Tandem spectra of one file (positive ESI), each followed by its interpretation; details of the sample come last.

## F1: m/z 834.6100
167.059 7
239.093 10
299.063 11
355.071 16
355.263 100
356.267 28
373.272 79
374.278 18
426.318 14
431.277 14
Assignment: Composition C48H84NO10+; not identified further. tR 5.1 min.
Annotated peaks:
  239.093 C12H15O5+
  355.263 C24H35O2+
  373.272 C24H37O3+
  426.318 C31H40N+

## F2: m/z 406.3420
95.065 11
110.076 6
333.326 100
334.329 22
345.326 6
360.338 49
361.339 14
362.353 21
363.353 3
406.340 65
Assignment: C24H44N3O2+; most likely C24H43N3O2 as [M+H]+. No structure assigned. tR 5.4 min.
Annotated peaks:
  333.326 C22H41N2+ (C2H3NO2 lost)
  345.326 C23H41N2+ (CH3NO2 lost)
  360.338 C23H42N3+ (CH2O2 lost)
  362.353 C23H44N3+ (CO2 lost)
  406.340 C24H44N3O2+ (precursor)

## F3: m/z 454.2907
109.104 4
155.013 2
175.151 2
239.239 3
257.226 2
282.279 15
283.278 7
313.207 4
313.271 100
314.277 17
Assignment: Lipid: LPE 16:0 (C21H44NO7P, [M+H]+). tR 5.8 min.
Annotated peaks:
  282.279 C18H36NO+

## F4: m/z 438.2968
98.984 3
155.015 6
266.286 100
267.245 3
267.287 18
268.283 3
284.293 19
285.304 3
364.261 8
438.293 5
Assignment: C21H45NO6P+; most likely C21H44NO6P as [M+H]+. No structure assigned. tR 6.0 min.
Annotated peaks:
  266.286 C18H36N+
  284.293 C18H38NO+
  364.261 C18H39NO4P+ (C3H6O2 lost)

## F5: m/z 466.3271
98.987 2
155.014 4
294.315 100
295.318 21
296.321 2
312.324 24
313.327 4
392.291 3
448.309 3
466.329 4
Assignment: C23H49NO6P+; most likely C23H48NO6P as [M+H]+. No structure assigned. Class: Glycerophospholipids. tR 6.6 min.
Chance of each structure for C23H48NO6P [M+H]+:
  CCCCCCCCC=CCCCCCCCCNCCOP(=O)(O)OCC(O)CO (in silico) (0.09)
  none of these (0.91)
Annotated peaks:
  294.315 C20H40N+
  312.324 C20H42NO+
  466.329 C23H49NO6P+ (precursor)

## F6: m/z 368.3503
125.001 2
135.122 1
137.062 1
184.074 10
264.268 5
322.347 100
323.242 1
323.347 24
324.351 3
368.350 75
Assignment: C23H46NO2+; most likely C23H45NO2 as [M+H]+. No structure assigned. Class: Carboxylic acids and derivatives. tR 6.9 min.
Chance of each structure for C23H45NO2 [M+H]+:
  CCCCCCCCCCCCCCCCCNC1(C(=O)O)CCCC1 (0.20)
  CCCCCCCCC=CCCCCCCCCNC(C(=O)O)C(C)C (0.16)
  none of these (0.64)
Annotated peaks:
  264.268 C18H34N+
  322.347 C22H44N+ (CH2O2 lost)
  368.350 C23H46NO2+ (precursor)

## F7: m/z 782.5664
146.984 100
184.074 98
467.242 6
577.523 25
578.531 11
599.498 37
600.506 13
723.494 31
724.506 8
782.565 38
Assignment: Composition C42H82NNaO8P+; not identified further. Class: Glycerophospholipids. tR 7.2 min.
Annotated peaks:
  146.984 C4H4O4P+
  600.506 C33H72NNaO4P+
  723.494 C39H73NaO8P+ (C3H9N lost)
  782.565 C42H82NNaO8P+ (precursor)

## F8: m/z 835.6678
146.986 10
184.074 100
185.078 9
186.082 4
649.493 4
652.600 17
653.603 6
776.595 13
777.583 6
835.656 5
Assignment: Composition C47H93N2NaO6P+; not identified further. tR 7.4 min.
Annotated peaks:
  146.986 C4H4O4P+
  776.595 C44H84NNaO6P+ (C3H9N lost)
  777.583 C43H83N2NaO6P+ (C4H10 lost)

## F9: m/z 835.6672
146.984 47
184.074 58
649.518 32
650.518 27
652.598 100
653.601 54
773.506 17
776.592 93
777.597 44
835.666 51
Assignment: Lipid SM 42:2;O2 (C47H93N2O6P, [M+Na]+); chains and positions are not fixed. tR 7.5 min.
Annotated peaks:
  146.984 C4H4O4P+
  776.592 C44H84NNaO6P+ (C3H9N lost)
  835.666 C47H93N2NaO6P+ (precursor)

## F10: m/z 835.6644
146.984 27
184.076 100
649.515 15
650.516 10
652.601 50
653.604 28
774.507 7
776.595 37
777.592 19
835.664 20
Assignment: Composition C47H93N2NaO6P+; not identified further. tR 7.5 min.
Annotated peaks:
  146.984 C4H4O4P+
  184.076 C12H10NO+
  776.595 C44H84NNaO6P+ (C3H9N lost)
  777.592 C43H83N2NaO6P+ (C4H10 lost)

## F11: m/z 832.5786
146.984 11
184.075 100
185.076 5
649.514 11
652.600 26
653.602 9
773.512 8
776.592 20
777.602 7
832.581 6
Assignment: No annotation. tR 7.6 min.

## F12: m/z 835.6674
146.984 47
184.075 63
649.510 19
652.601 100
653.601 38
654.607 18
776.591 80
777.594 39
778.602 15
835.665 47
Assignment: Lipid SM 42:2;O2 (C47H93N2O6P, [M+Na]+); chains and positions are not fixed. tR 8.0 min.
Annotated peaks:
  146.984 C4H4O4P+
  776.591 C44H84NNaO6P+ (C3H9N lost)
  835.665 C47H93N2NaO6P+ (precursor)

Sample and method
Source given for the study: animalia
MS platform: maXis
Preparation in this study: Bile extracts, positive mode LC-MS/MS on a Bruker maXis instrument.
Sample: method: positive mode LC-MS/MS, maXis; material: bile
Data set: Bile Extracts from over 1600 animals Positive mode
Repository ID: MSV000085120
